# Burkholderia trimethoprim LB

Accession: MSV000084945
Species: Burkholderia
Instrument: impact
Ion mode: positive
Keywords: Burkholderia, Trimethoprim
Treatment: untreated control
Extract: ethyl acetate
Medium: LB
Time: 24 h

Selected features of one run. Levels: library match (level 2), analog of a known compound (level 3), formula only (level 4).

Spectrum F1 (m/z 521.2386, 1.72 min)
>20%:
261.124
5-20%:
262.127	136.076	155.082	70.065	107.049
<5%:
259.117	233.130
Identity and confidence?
Composition C28H33N4O6+; not identified further. Likely class: Carboxylic acids and derivatives. (p = 1.00).
Fragment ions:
- 70.065 = C4H8N+
- 107.049 = C7H7O+
- 136.076 = C8H10NO+
- 155.082 = C7H11N2O2+
- 259.117 = C12H19O6+
- 261.124 = C14H17N2O3+

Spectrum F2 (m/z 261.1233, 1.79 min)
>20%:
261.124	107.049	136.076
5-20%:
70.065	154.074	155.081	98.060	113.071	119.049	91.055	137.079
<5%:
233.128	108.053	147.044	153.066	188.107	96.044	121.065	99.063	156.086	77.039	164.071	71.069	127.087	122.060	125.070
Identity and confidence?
Neutral formula C14H16N2O3 ([M+H]+); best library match cyclo(tyrosyl-prolyl), SMILES O=C1C(Cc2ccc(O)cc2)N=C(O)C2CCCN12.
Fragment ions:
- 70.065 = C4H8N+ pyrrolinium (proline/pyrrolidine immonium)
- 91.055 = C7H7+ benzyl/tropylium
- 98.060 = C5H8NO+
- 107.049 = C7H7O+ hydroxybenzyl
- 113.071 = C5H9N2O+
- 119.049 = C8H7O+
- 125.070 = C6H9N2O+
- 127.087 = C6H11N2O+
- 136.076 = C8H10NO+ tyrosine immonium
- 147.044 = C9H7O2+
- 153.066 = C7H9N2O2+ (piece *C1N=C(O)C2CCCN2C1=O)
- 154.074 = C7H10N2O2+•
- 155.081 = C7H11N2O2+ (piece *C1N=C(O)C2CCCN2C1=O)
- 188.107 = C12H14NO+
- 233.128 = C13H17N2O2+
- 261.124 = C14H17N2O3+ (precursor)

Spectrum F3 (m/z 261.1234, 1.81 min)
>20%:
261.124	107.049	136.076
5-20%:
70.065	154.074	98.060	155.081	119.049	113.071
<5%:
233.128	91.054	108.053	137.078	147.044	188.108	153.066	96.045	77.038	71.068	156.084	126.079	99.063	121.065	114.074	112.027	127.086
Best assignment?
[M+H]+ of cyclo(tyrosyl-prolyl) (C14H16N2O3); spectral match. O=C1C(Cc2ccc(O)cc2)N=C(O)C2CCCN12. Belongs to Carboxylic acids and derivatives.
Fragment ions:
- 70.065 = C4H8N+ pyrrolinium (proline/pyrrolidine immonium)
- 91.054 = C7H7+ benzyl/tropylium
- 98.060 = C5H8NO+
- 107.049 = C7H7O+ hydroxybenzyl
- 113.071 = C5H9N2O+
- 119.049 = C8H7O+
- 127.086 = C6H11N2O+
- 136.076 = C8H10NO+ tyrosine immonium
- 147.044 = C9H7O2+
- 153.066 = C7H9N2O2+ (piece *C1N=C(O)C2CCCN2C1=O)
- 154.074 = C7H10N2O2+•
- 155.081 = C7H11N2O2+ (piece *C1N=C(O)C2CCCN2C1=O)
- 233.128 = C13H17N2O2+
- 261.124 = C14H17N2O3+ (precursor)

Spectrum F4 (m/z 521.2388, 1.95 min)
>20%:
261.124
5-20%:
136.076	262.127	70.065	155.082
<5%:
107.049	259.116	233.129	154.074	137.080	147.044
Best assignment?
Composition C28H33N4O6+; not identified further. (p = 1.00).
Fragment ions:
- 70.065 = C4H8N+
- 107.049 = C7H7O+
- 136.076 = C8H10NO+
- 155.082 = C7H11N2O2+
- 261.124 = C14H17N2O3+

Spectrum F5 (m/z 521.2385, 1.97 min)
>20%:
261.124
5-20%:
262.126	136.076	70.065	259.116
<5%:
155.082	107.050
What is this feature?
Composition C28H33N4O6+; not identified further. Likely class: Carboxylic acids and derivatives. (p = 1.00).
Fragment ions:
- 70.065 = C4H8N+
- 136.076 = C8H10NO+
- 155.082 = C7H11N2O2+
- 261.124 = C14H17N2O3+

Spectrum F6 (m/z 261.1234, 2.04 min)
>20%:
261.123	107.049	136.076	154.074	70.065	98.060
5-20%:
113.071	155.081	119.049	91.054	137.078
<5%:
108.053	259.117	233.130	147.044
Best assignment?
[M+H]+, C14H16N2O3, O=C1C(Cc2ccc(O)cc2)N=C(O)C2CCCN12, cyclo(tyrosyl-prolyl) [level 2].
Fragment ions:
- 70.065 = C4H8N+ pyrrolinium (proline/pyrrolidine immonium)
- 91.054 = C7H7+ benzyl/tropylium
- 98.060 = C5H8NO+
- 107.049 = C7H7O+ hydroxybenzyl
- 113.071 = C5H9N2O+
- 119.049 = C8H7O+
- 136.076 = C8H10NO+ tyrosine immonium
- 147.044 = C9H7O2+
- 154.074 = C7H10N2O2+•
- 155.081 = C7H11N2O2+ (piece *C1N=C(O)C2CCCN2C1=O)

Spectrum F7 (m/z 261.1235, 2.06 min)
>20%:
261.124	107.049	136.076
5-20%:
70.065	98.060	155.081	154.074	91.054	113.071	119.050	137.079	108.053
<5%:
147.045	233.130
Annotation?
Putatively cyclo(tyrosyl-prolyl) (C14H16N2O3, [M+H]+): O=C1C(Cc2ccc(O)cc2)N=C(O)C2CCCN12.
Fragment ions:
- 70.065 = C4H8N+ pyrrolinium (proline/pyrrolidine immonium)
- 91.054 = C7H7+ benzyl/tropylium
- 98.060 = C5H8NO+
- 107.049 = C7H7O+ hydroxybenzyl
- 113.071 = C5H9N2O+
- 119.050 = C8H7O+
- 136.076 = C8H10NO+ tyrosine immonium
- 154.074 = C7H10N2O2+•
- 155.081 = C7H11N2O2+ (piece *C1N=C(O)C2CCCN2C1=O)
- 261.124 = C14H17N2O3+ (precursor)

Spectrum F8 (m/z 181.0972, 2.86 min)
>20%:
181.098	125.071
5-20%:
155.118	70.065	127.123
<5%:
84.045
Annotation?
Composition C9H13N2O2+; not identified further. Possibly formed in the source. (p = 0.99).
Fragment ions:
- 70.065 = C4H8N+
- 84.045 = C4H6NO+
- 125.071 = C6H9N2O+
- 181.098 = C9H13N2O2+ (precursor)

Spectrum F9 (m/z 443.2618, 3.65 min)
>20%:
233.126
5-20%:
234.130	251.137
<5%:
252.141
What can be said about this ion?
Composition C22H36N4NaO4+; not identified further. (p = 0.97).
Fragment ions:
- 233.126 = C11H18N2NaO2+
- 251.137 = C11H20N2NaO3+

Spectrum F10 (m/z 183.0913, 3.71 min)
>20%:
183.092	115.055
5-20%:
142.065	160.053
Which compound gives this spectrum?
Ion C12H11N2+, likely [M+H]+ of C12H10N2; structure open. (p = 0.98).
Possible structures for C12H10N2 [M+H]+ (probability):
- 0.18 Harman, Cc1nccc2c1[nH]c1ccccc12
- 0.05 Marinoquinoline A, Cc1nc2ccccc2c2cc[nH]c12
- 0.77 other
Fragment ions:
- 115.055 = C9H7+
- 142.065 = C10H8N+
- 183.092 = C12H11N2+ (precursor)

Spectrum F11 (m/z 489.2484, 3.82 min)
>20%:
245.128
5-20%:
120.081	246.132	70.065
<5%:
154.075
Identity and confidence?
Composition C28H33N4O4+; not identified further. (p = 1.00).
Fragment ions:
- 70.065 = C4H8N+
- 120.081 = C8H10N+
- 245.128 = C14H17N2O2+

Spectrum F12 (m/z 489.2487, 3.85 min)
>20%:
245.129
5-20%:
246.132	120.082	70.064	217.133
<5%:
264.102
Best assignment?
Composition C28H33N4O4+; not identified further. (p = 1.00).
Fragment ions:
- 70.064 = C4H8N+
- 120.082 = C8H10N+
- 217.133 = C13H17N2O+
- 245.129 = C14H17N2O2+
